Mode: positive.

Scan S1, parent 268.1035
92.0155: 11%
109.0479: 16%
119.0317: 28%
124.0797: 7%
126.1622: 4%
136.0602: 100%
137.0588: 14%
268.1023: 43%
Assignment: C10H14N5O4+; most likely C10H13N5O4 as [M+H]+. No structure assigned. Observed at 121 s.
Peak formulas, by exact mass: 109.0479 C3H9O4+ | 268.1023 C10H14N5O4+ (precursor)
Possible structures for C10H13N5O4 [M+H]+ (probability): Adenosine, Nc1ncnc2c1ncn2C1OC(CO)C(O)C1O, p=0.30 | Nc1ncnc2c1ncn2C(CO)OC(C=O)CO, p=0.05 | 4-(6-aminopurin-9-yl)-2-(hydroxymethyl)oxolane-3,4-diol, Nc1ncnc2c1ncn2C1(O)COC(CO)C1O, p=0.05 | 2-(hydroxymethyl)-5-(2-imino-1H-purin-9-yl)oxolane-3,4-diol, N=c1nc2c(c[nH]1)ncn2C1OC(CO)C(O)C1O, p=0.03 | something else, p=0.57

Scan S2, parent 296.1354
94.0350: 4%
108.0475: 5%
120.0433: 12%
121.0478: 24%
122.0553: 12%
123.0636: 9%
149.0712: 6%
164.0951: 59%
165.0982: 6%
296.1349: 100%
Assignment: Level 3: C12H17N5O4 | [M+H]+ | N6,N6-Dimethyladenosine or isomer | c1nc2c(N(C)C)ncnc2n1C1OC(CO)C(O)C1O. Observed at 283 s.
Peak formulas, by exact mass: 120.0433 C7H6NO+ | 123.0636 C4H11O4+ | 149.0712 C8H9N2O+ | 296.1349 C12H18N5O4+ (precursor)

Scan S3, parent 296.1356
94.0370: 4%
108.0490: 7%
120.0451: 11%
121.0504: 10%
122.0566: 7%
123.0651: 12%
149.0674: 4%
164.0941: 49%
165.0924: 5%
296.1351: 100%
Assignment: Tentative: N6,N6-Dimethyladenosine (C12H17N5O4, [M+H]+), CN(C)c1ncnc2c1ncn2C1OC(CO)C(O)C1O, or a close isomer. Observed at 286 s.
Peak formulas, by exact mass: 120.0451 C7H6NO+ | 296.1351 C12H18N5O4+ (precursor)

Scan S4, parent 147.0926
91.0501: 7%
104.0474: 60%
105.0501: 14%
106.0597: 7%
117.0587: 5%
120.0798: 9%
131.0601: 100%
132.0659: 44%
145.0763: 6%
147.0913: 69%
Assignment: C9H10N2, [M+H]+: Dimethylbenzimidazole or an isomer (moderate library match). Cc1cc2nc[nH]c2cc1C. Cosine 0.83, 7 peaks. Observed at 374 s.
Peak formulas, by exact mass: 104.0474 C7H6N+ (loss of C2H5N) | 120.0798 C8H10N+ (loss of HCN) | 131.0601 C8H7N2+ (loss of CH4) | 147.0913 C9H11N2+ (precursor)

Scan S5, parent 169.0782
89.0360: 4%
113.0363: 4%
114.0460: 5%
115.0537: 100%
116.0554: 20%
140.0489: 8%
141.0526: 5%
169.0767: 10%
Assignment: C11H9N2+; most likely C11H8N2 as [M+H]+. No structure assigned. Observed at 381 s.
Peak formulas, by exact mass: 115.0537 C9H7+ (loss of C2H2N2) | 140.0489 C10H6N+ (loss of CH3N) | 169.0767 C11H9N2+ (precursor)
Possible structures for C11H8N2 [M+H]+ (probability): Norharman, c1ccc2c(c1)[nH]c1cnccc12, p=0.06 | Carboline, c1ccc2c(c1)[nH]c1ncccc12, p=0.05 | something else, p=0.89

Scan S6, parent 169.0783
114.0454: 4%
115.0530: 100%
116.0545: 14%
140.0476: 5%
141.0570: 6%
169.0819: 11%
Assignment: C11H9N2+; most likely C11H8N2 as [M+H]+. No structure assigned. Class: Indoles and derivatives. Observed at 385 s.
Peak formulas, by exact mass: 115.0530 C9H7+ (loss of C2H2N2) | 140.0476 C10H6N+ (loss of CH3N)
Possible structures for C11H8N2 [M+H]+ (probability): Norharman, c1ccc2c(c1)[nH]c1cnccc12, p=0.06 | Carboline, c1ccc2c(c1)[nH]c1ncccc12, p=0.05 | something else, p=0.89

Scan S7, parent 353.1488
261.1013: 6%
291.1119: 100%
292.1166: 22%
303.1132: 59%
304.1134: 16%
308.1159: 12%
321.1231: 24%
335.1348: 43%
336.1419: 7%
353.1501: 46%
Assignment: C20H21N2O4+; most likely C20H20N2O4 as [M+H]+. No structure assigned. Observed at 527 s.
Peak formulas, by exact mass: 261.1013 C17H13N2O+ (loss of C3H8O3) | 291.1119 C18H15N2O2+ (loss of C2H6O2) | 303.1132 C19H15N2O2+ (loss of CH6O2) | 321.1231 C19H17N2O3+ (loss of CH4O) | 335.1348 C20H19N2O3+ (loss of H2O) | 353.1501 C20H21N2O4+ (precursor)

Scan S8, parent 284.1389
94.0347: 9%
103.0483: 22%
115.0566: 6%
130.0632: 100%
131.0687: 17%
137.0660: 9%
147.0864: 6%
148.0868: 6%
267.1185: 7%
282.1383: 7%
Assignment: C16H18N3O2+; most likely C16H17N3O2 as [M+H]+. No structure assigned. Observed at 557 s.
Peak formulas, by exact mass: 103.0483 C3H7N2O2+ | 130.0632 C9H8N+ | 148.0868 C8H10N3+

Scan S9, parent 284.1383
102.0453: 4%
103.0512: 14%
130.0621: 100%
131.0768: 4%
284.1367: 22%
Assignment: Level 3: C16H17N3O2 | [M+H]+ | cyclo(L-Trp-L-Pro) or isomer | O=C1NC(Cc2c[nH]c3ccccc23)C(=O)N2CCCC12. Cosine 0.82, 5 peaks. Observed at 560 s.
Peak formulas, by exact mass: 103.0512 C3H7N2O2+ | 130.0621 C4H8N3O2+ | 284.1367 C16H18N3O2+ (precursor)

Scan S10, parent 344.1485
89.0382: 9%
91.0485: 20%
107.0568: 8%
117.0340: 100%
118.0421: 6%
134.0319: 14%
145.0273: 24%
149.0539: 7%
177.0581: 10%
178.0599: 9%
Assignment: Composition C19H22NO5+; not identified further. Class: Cinnamic acids and derivatives. Observed at 691 s.
Peak formulas, by exact mass: 89.0382 C7H5+ | 117.0340 C8H5O+ | 145.0273 C9H5O2+

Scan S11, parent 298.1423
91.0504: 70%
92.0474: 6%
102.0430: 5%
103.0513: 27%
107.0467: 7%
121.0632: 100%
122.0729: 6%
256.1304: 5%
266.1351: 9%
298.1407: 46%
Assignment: Composition C18H20NO3+; not identified further. Observed at 957 s.
Peak formulas, by exact mass: 92.0474 C6H6N+ | 107.0467 C7H7O+ | 121.0632 C8H9O+ | 256.1304 C16H18NO2+ (loss of C2H2O) | 298.1407 C18H20NO3+ (precursor)

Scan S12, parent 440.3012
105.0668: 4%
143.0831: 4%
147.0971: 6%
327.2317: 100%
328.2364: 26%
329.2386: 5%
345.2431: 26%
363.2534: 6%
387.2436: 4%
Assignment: C24H42NO6+; most likely C24H38O6 as [M+NH4]+. No structure assigned. Observed at 1053 s.
Peak formulas, by exact mass: 327.2317 C22H31O2+ | 345.2431 C22H33O3+ (loss of C2H9NO3) | 363.2534 C22H35O4+ (loss of C2H7NO2)

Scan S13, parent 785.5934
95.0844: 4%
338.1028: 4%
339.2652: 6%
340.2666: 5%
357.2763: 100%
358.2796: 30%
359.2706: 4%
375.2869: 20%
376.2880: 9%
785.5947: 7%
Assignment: Composition C48H81O8+; not identified further. Observed at 1221 s.
Peak formulas, by exact mass: 339.2652 C24H35O+ | 357.2763 C24H37O2+ | 375.2869 C24H39O3+ | 785.5947 C48H81O8+ (precursor)

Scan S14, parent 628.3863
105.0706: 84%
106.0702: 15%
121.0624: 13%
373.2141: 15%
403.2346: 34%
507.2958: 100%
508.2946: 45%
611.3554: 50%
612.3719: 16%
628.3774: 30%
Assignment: Best formula C35H46FN9O as [M+H]+; not identified further. Observed at 1462 s.
Peak formulas, by exact mass: 611.3554 C35H44FN8O+ (loss of NH3)

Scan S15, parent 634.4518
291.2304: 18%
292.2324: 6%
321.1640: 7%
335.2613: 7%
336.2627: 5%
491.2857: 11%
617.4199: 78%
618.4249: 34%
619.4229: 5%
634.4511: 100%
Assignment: Composition C33H64NO10+; not identified further. Observed at 1524 s.
Peak formulas, by exact mass: 291.2304 C19H31O2+ | 491.2857 C24H43O10+ | 617.4199 C33H61O10+ (loss of NH3) | 634.4511 C33H64NO10+ (precursor)

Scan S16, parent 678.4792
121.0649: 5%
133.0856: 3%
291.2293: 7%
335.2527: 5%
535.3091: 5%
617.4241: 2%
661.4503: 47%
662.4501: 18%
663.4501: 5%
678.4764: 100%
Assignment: Composition C35H68NO11+; not identified further. Observed at 1528 s.
Peak formulas, by exact mass: 121.0649 C8H9O+ | 133.0856 C6H13O3+ | 291.2293 C19H31O2+ | 335.2527 C21H35O3+ | 535.3091 C26H47O11+ | 617.4241 C33H61O10+ (loss of C2H7NO) | 661.4503 C35H65O11+ (loss of NH3) | 662.4501 C34H64NO11+ (loss of CH4) | 678.4764 C35H68NO11+ (precursor)

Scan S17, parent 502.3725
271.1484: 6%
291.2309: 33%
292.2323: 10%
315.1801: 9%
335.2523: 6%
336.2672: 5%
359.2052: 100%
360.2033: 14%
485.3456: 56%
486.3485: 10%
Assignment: C27H52NO7+; most likely C27H48O7 as [M+NH4]+. No structure assigned. Observed at 1549 s.
Peak formulas, by exact mass: 315.1801 C16H27O6+ | 359.2052 C18H31O7+ | 360.2033 C17H30NO7+ | 485.3456 C27H49O7+ (loss of NH3)
Possible structures for C27H48O7 [M+NH4]+ (probability): CCCCCCC(C)(C)c1ccc(OCCOCCOCCOCCOCCOCCO)cc1, p=0.16 | CCCCCCCCCc1ccc(OCCOCCOCCOCCOCCOCCO)cc1, p=0.04 | something else, p=0.80

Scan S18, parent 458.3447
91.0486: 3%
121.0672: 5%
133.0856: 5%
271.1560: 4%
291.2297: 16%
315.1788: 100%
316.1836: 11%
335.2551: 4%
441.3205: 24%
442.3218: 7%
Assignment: C25H48NO6+; most likely C25H44O6 as [M+NH4]+. No structure assigned. Observed at 1556 s.
Peak formulas, by exact mass: 315.1788 C16H27O6+ | 441.3205 C25H45O6+ (loss of NH3)
Possible structures for C25H44O6 [M+NH4]+ (probability): CCCCCCC(C)(C)c1ccc(OCCOCCOCCOCCOCCO)cc1, p=0.26 | CCCCCCCCCc1ccc(OCCOCCOCCOCCOCCO)cc1, p=0.11 | CCCCCC(C)(CC)c1ccc(OCCOCCOCCOCCOCCO)cc1, p=0.04 | something else, p=0.59

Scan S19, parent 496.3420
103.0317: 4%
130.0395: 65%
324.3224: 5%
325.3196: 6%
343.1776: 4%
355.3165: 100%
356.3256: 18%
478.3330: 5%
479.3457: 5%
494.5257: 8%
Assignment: [M+H]+ of LPE 19:0, C24H50NO7P (rule-based lipid annotation). Observed at 1584 s.
Peak formulas, by exact mass: 324.3224 C21H42NO+ | 355.3165 C22H43O3+

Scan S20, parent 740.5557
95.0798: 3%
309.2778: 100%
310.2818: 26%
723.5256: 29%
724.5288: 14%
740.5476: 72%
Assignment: C38H78NO12+; most likely C38H74O12 as [M+NH4]+. No structure assigned. Observed at 1876 s.
Peak formulas, by exact mass: 309.2778 C20H37O2+ | 723.5256 C38H75O12+ (loss of NH3) | 740.5476 C38H78NO12+ (precursor)
Possible structures for C38H74O12 [M+NH4]+ (probability): CCCCCCCCC=CCCCCCCCC(=O)OCCOCCOCCOCCOCCOCCOCCOCCOCCOCCO (in silico), p=0.19 | something else, p=0.81

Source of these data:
Source: Bacteria (unidentified marine isolate)
MS platform: micrOTOF-Q II
Sample: extract: ethyl acetate; insecticidal activity class: C; medium: A1 liquid medium; material: bacterial culture extract; method: C18 reverse phase, ESI positive, micrOTOF-Q II
Study: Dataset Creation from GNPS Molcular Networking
